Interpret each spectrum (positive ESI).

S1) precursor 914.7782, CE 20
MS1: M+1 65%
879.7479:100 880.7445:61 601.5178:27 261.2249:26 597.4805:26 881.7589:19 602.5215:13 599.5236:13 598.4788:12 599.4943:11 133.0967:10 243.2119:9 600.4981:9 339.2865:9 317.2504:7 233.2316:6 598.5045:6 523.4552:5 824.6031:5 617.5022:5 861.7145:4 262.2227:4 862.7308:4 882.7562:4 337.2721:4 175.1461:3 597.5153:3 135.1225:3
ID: Ion formula C57H104NO7+; adduct and structure open. Likely class: Glycerolipids. Elutes at 7.0 min.
Annotated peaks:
  880.7445 C56H98NO6+ loss of CH6O
  879.7479 C57H99O6+ loss of H2O + NH3
  601.5178 C39H69O4+
  600.4981 C38H66NO4+
  599.5236 C36H71O6+
  598.5045 C35H68NO6+
  523.4552 C36H59O2+
  243.2119 C18H27+

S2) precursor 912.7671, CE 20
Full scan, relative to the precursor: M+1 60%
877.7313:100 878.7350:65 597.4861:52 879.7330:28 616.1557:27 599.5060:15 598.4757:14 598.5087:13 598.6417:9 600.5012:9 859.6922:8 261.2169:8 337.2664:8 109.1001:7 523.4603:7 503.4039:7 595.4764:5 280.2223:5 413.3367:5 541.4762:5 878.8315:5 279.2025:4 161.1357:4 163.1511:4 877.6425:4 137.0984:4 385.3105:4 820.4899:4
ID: Ion formula C57H102NO7+; adduct and structure open. Likely class: Glycerolipids. Elutes at 6.7 min.
Annotated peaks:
  877.7313 C57H97O6+ loss of H2O + NH3
  600.5012 C38H66NO4+
  599.5060 C39H67O4+
  598.5087 C35H68NO6+
  597.4861 C39H65O4+
  595.4764 C39H63O4+
  385.3105 C26H41O2+
  109.1001 C8H13+

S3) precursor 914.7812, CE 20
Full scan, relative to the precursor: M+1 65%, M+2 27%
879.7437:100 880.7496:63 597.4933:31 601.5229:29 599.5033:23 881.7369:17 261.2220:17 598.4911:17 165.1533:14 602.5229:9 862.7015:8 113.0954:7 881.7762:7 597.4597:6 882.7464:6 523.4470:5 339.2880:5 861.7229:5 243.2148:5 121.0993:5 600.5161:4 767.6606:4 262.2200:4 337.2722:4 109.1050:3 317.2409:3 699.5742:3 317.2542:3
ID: Ion formula C57H104NO7+; adduct and structure open. Likely class: Glycerolipids. Elutes at 7.0 min.
Annotated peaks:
  879.7437 C57H99O6+ loss of H2O + NH3
  601.5229 C39H69O4+
  599.5033 C39H67O4+
  523.4470 C36H59O2+
  339.2880 C21H39O3+
  261.2220 C18H29O+
  113.0954 C7H13O+

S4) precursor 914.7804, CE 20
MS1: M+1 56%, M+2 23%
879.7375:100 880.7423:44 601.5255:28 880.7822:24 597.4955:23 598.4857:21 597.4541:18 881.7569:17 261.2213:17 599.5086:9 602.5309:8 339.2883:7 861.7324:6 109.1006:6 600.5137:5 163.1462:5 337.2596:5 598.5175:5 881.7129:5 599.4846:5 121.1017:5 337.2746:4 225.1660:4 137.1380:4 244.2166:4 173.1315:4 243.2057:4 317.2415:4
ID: Ion formula C57H104NO7+; adduct and structure open. Likely class: Glycerolipids. Elutes at 6.9 min.
Annotated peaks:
  879.7375 C57H99O6+ loss of H2O + NH3
  861.7324 C57H97O5+ loss of 2 H2O + NH3
  599.5086 C39H67O4+
  599.4846 C35H67O7+
  598.5175 C39H68NO3+
  598.4857 C38H64NO4+
  339.2883 C21H39O3+
  337.2746 C21H37O3+
  337.2596 C17H37O6+
  261.2213 C18H29O+
  121.1017 C9H13+
  109.1006 C8H13+

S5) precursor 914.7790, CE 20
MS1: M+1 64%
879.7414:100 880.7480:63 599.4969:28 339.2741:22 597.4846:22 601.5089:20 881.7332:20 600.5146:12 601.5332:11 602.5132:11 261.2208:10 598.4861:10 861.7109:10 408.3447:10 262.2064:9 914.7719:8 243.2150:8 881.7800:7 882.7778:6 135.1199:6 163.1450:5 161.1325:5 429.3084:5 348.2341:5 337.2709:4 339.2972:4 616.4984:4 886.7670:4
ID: Ion formula C57H104NO7+; adduct and structure open. Likely class: Glycerolipids. Elutes at 7.0 min.
Annotated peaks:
  914.7719 C57H104NO7+ (precursor)
  879.7414 C57H99O6+ loss of H2O + NH3
  602.5132 C38H68NO4+
  597.4846 C39H65O4+
  408.3447 C25H46NO3+
  348.2341 C24H30NO+
  337.2709 C21H37O3+
  261.2208 C18H29O+
  161.1325 C12H17+

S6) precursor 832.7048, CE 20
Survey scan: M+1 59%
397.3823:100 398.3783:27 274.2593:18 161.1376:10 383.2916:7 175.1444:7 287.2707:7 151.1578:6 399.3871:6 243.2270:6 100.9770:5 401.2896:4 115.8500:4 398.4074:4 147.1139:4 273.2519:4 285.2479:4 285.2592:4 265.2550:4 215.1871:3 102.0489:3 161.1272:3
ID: Ion formula C51H94NO7+; adduct and structure open. Likely class: Steroids and steroid derivatives. Elutes at 6.5 min.
Annotated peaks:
  401.2896 C22H41O6+
  398.3783 C28H48N+
  397.3823 C29H49+
  383.2916 C26H39O2+

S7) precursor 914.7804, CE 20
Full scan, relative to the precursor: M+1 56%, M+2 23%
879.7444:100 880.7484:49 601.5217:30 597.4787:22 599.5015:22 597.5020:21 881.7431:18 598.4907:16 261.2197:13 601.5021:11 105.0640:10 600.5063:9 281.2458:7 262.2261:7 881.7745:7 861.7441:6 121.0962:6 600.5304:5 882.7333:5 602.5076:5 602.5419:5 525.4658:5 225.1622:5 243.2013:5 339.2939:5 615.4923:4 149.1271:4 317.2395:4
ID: Ion formula C57H104NO7+; adduct and structure open. Likely class: Glycerolipids. Elutes at 6.9 min.
Annotated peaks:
  879.7444 C57H99O6+ loss of H2O + NH3
  601.5217 C39H69O4+
  601.5021 C35H69O7+
  599.5015 C39H67O4+
  525.4658 C36H61O2+
  281.2458 C18H33O2+
  261.2197 C18H29O+
  225.1622 C17H21+

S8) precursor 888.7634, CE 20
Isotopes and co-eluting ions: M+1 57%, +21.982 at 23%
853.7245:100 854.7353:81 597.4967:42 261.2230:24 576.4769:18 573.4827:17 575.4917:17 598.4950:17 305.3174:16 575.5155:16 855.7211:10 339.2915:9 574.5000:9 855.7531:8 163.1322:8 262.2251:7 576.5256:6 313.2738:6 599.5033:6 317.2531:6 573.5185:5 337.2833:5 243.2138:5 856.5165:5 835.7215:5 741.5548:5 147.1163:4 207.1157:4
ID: Ion formula C55H102NO7+; adduct and structure open. Likely class: Glycerolipids. Elutes at 6.9 min.
Annotated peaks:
  853.7245 C55H97O6+ loss of H2O + NH3
  835.7215 C55H95O5+ loss of 2 H2O + NH3
  574.5000 C33H68NO6+
  313.2738 C19H37O3+
  261.2230 C18H29O+
  207.1157 C16H15+
  163.1322 C8H19O3+
  147.1163 C11H15+

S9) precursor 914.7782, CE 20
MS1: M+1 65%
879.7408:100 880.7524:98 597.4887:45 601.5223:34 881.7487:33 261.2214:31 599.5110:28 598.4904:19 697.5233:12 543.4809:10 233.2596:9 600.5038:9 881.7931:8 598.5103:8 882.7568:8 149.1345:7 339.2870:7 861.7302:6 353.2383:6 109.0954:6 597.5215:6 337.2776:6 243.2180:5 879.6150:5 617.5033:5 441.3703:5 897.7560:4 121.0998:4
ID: Ion formula C57H104NO7+; adduct and structure open. Likely class: Glycerolipids. Elutes at 7.0 min.
Annotated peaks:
  897.7560 C57H101O7+ loss of NH3
  882.7568 C56H100NO6+ loss of CH4O
  879.7408 C57H99O6+ loss of H2O + NH3
  861.7302 C57H97O5+ loss of 2 H2O + NH3
  601.5223 C39H69O4+
  600.5038 C38H66NO4+
  597.5215 C40H69O3+
  597.4887 C39H65O4+
  543.4809 C36H63O3+
  441.3703 C30H49O2+
  339.2870 C21H39O3+
  261.2214 C18H29O+

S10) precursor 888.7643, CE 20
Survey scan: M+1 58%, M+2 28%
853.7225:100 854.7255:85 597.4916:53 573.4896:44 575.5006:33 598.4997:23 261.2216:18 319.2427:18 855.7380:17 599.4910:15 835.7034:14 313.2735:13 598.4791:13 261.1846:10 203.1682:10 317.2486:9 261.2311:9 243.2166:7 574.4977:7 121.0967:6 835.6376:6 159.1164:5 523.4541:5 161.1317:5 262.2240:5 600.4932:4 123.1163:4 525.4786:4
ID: Ion formula C55H102NO7+; adduct and structure open. Likely class: Glycerolipids. Elutes at 6.9 min.
Annotated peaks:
  854.7255 C54H96NO6+ loss of CH6O
  853.7225 C55H97O6+ loss of H2O + NH3
  598.4997 C35H68NO6+
  575.5006 C37H67O4+
  573.4896 C37H65O4+
  319.2427 C24H31+
  317.2486 C21H33O2+
  313.2735 C19H37O3+
  261.2216 C18H29O+
  261.1846 C17H25O2+
  161.1317 C12H17+
  159.1164 C12H15+
  123.1163 C9H15+

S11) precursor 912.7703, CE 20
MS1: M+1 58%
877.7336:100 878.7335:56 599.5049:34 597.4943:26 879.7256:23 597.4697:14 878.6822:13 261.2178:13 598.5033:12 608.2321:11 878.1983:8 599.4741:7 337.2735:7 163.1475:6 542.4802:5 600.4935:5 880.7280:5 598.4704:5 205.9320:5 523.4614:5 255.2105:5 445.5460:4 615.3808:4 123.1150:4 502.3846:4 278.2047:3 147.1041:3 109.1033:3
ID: Ion formula C57H102NO7+; adduct and structure open. Likely class: Glycerolipids. Elutes at 6.6 min.
Annotated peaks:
  877.7336 C57H97O6+ loss of H2O + NH3
  599.5049 C39H67O4+
  598.5033 C35H68NO6+
  597.4697 C35H65O7+
  542.4802 C32H64NO5+
  337.2735 C21H37O3+
  255.2105 C19H27+
  163.1475 C12H19+

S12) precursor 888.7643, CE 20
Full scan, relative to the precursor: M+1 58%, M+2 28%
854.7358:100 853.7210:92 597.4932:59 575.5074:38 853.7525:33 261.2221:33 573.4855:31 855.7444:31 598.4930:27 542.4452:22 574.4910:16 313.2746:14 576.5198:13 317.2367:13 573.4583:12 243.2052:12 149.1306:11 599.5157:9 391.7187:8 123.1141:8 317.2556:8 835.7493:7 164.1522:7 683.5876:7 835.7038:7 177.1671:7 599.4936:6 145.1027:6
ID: Ion formula C55H102NO7+; adduct and structure open. Likely class: Glycerolipids. Elutes at 6.9 min.
Annotated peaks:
  853.7210 C55H97O6+ loss of H2O + NH3
  683.5876 C41H79O7+
  576.5198 C33H70NO6+
  575.5074 C37H67O4+
  573.4855 C37H65O4+
  542.4452 C31H60NO6+
  313.2746 C19H37O3+
  261.2221 C18H29O+

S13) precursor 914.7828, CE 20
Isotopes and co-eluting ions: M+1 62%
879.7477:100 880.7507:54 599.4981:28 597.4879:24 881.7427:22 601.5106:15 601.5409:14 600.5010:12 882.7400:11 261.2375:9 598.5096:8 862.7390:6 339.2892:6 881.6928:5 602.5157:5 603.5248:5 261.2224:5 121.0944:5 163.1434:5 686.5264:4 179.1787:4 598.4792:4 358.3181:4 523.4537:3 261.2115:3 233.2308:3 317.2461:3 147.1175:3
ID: Ion formula C57H104NO7+; adduct and structure open. Likely class: Glycerolipids. Elutes at 6.9 min.
Annotated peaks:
  879.7477 C57H99O6+ loss of H2O + NH3
  601.5409 C36H73O6+
  597.4879 C39H65O4+
  339.2892 C21H39O3+
  261.2224 C18H29O+

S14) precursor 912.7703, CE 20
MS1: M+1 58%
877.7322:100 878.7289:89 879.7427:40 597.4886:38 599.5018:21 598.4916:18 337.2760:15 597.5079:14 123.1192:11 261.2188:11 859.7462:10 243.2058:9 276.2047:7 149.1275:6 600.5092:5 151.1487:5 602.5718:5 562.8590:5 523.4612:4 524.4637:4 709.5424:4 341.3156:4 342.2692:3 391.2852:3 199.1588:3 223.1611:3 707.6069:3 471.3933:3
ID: Ion formula C57H102NO7+; adduct and structure open. Likely class: Glycerolipids. Elutes at 6.6 min.
Annotated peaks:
  878.7289 C56H96NO6+ loss of CH6O
  877.7322 C57H97O6+ loss of H2O + NH3
  602.5718 C36H76NO5+
  599.5018 C39H67O4+
  597.5079 C36H69O6+
  597.4886 C39H65O4+
  151.1487 C11H19+

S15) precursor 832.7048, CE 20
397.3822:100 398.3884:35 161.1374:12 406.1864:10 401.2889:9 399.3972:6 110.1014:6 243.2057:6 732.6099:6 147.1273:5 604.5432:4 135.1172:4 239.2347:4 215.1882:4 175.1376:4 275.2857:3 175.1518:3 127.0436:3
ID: C51H90O7, [M+NH4]+: Sitoindoside I or an isomer (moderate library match). CCCCCCCCCCCCCCCC(=O)OCC1OC(OC2CCC3(C)C(=CCC4C3CCC3(C)C(C(C)CCC(CC)C(C)C)CCC43)C2)C(O)C(O)C1O Chain, branch and double-bond positions are not determined. Compound class: Lipids and lipid-like molecules / Steroids and steroid derivatives. Elutes at 6.5 min.
Annotated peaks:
  401.2889 C22H41O6+
  399.3972 C29H51+
  397.3822 C29H49+
  135.1172 C10H15+

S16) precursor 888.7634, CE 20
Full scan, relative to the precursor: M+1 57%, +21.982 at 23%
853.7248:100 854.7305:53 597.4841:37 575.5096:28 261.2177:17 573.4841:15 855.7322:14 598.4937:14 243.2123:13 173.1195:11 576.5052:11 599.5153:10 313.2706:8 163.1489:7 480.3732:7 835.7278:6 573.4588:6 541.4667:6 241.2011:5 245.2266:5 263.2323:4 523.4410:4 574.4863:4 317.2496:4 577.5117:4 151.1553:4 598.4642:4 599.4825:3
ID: Ion formula C55H102NO7+; adduct and structure open. Likely class: Glycerolipids. Elutes at 6.9 min.
Annotated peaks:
  854.7305 C54H96NO6+ loss of CH6O
  853.7248 C55H97O6+ loss of H2O + NH3
  573.4841 C37H65O4+
  317.2496 C21H33O2+
  245.2266 C18H29+
  243.2123 C18H27+
  163.1489 C12H19+

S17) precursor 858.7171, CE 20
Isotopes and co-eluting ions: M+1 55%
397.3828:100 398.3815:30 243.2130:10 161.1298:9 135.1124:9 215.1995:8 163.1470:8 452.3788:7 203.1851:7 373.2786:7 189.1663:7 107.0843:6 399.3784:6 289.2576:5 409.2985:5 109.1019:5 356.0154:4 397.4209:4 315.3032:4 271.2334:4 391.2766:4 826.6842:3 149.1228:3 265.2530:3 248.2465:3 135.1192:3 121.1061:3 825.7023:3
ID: Ion formula C53H96NO7+; adduct and structure open. Likely class: Steroids and steroid derivatives. Elutes at 6.5 min.
Annotated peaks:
  398.3815 C28H48N+
  397.3828 C29H49+
  215.1995 C13H27O2+
  163.1470 C12H19+
  109.1019 C8H13+
  107.0843 C8H11+

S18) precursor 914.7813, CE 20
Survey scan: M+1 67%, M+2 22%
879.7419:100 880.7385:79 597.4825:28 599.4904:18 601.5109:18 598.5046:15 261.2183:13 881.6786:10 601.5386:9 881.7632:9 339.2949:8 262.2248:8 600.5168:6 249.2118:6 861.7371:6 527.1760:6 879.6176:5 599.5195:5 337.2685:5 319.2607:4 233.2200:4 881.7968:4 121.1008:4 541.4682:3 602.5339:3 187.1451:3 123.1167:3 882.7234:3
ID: Ion formula C57H104NO7+; adduct and structure open. Likely class: Glycerolipids. Elutes at 6.9 min.
Annotated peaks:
  880.7385 C56H98NO6+ loss of CH6O
  879.7419 C57H99O6+ loss of H2O + NH3
  861.7371 C57H97O5+ loss of 2 H2O + NH3
  601.5386 C36H73O6+
  600.5168 C35H70NO6+
  599.5195 C36H71O6+
  599.4904 C35H67O7+
  598.5046 C35H68NO6+

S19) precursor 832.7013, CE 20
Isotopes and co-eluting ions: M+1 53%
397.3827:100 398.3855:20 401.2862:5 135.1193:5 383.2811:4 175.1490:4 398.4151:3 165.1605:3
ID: Formula C51H90O7, ion [M+NH4]+. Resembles Sitoindoside I (CCCCCCCCCCCCCCCC(=O)OCC1OC(OC2CCC3(C)C(=CCC4C3CCC3(C)C(C(C)CCC(CC)C(C)C)CCC43)C2)C(O)C(O)C1O) but not peak for peak; possibly an isomer. The spectrum does not place double bonds or branches. Compound class: Lipids and lipid-like molecules > Steroids and steroid derivatives. Elutes at 6.5 min.
Annotated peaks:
  401.2862 C29H37O+
  397.3827 C29H49+
  383.2811 C22H39O5+
  175.1490 C13H19+

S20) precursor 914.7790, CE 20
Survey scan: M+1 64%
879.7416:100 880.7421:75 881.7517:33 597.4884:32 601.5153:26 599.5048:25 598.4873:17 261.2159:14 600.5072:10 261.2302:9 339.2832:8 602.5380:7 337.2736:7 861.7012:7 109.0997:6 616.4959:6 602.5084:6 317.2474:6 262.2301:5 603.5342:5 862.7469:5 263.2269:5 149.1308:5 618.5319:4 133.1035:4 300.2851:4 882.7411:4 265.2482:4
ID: Ion formula C57H104NO7+; adduct and structure open. Likely class: Glycerolipids. Elutes at 7.0 min.
Annotated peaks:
  880.7421 C56H98NO6+ loss of CH6O
  879.7416 C57H99O6+ loss of H2O + NH3
  862.7469 C53H100NO7+ loss of C4H4
  618.5319 C35H72NO7+
  616.4959 C38H66NO5+
  603.5342 C39H71O4+
  602.5380 C35H72NO6+
  601.5153 C39H69O4+
  599.5048 C39H67O4+
  598.4873 C38H64NO4+
  597.4884 C39H65O4+
  337.2736 C21H37O3+
  317.2474 C21H33O2+

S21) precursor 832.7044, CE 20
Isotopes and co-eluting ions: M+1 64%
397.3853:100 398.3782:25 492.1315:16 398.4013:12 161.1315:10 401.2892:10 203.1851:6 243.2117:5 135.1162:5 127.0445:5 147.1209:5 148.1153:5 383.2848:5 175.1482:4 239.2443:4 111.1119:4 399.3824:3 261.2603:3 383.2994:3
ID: Ion formula C51H94NO7+; adduct and structure open. Likely class: Steroids and steroid derivatives. Elutes at 6.5 min.
Annotated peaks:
  401.2892 C22H41O6+
  398.4013 C25H52NO2+
  398.3782 C28H48N+
  397.3853 C29H49+
  243.2117 C18H27+
  175.1482 C13H19+
  161.1315 C12H17+
  135.1162 C10H15+

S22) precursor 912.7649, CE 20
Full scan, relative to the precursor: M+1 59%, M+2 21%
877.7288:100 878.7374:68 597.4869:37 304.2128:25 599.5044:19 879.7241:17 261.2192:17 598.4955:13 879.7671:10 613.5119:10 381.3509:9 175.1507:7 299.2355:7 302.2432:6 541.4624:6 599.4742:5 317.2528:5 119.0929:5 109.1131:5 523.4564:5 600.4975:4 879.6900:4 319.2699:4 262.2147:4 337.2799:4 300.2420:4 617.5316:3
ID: Ion formula C57H102NO7+; adduct and structure open. Likely class: Glycerolipids. Elutes at 6.7 min.
Annotated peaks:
  877.7288 C57H97O6+ loss of H2O + NH3
  600.4975 C38H66NO4+
  599.5044 C39H67O4+
  597.4869 C39H65O4+
  541.4624 C36H61O3+
  381.3509 C28H45+
  304.2128 C15H30NO5+
  299.2355 C21H31O+
  261.2192 C18H29O+

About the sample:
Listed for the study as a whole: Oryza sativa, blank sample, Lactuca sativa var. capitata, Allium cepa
Mass spectrometer: Waters Xevo G2 Q-Tof
Sample metadata: organism: Oryza sativa; tissue: caryopsis; cultivar: Gohyakumangoku
Project: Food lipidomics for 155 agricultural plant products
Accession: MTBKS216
